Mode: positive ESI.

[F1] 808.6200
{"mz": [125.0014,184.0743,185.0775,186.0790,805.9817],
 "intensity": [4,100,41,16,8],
 "ann": ["","C5H15NO4P+","","",""]}
ID: The ion is best explained as C47H87NO7P+. tR 6.3 min.

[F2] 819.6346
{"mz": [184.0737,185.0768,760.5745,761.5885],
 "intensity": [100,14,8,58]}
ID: Ion formula C46H89N2NaO6P+; adduct and structure open. Likely class: Sphingolipids. Another ion of the same compound would help confirm this. Estimated probability 0.91. tR 7.2 min.

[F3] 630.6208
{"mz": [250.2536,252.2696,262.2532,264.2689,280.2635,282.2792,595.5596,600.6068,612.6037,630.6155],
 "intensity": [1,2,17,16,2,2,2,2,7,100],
 "ann": ["C17H32N+","C17H34N+","C18H32N+","C18H34N+","C18H34NO+","C18H36NO+","","C41H78NO+ loss of CH2O","C42H78NO+ loss of H2O","precursor"]}
ID: Ion formula C42H80NO2+; adduct and structure open. Likely class: Fatty Acyls. Estimated probability 1.00. tR 8.6 min.

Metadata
Species: Homo sapiens
Sample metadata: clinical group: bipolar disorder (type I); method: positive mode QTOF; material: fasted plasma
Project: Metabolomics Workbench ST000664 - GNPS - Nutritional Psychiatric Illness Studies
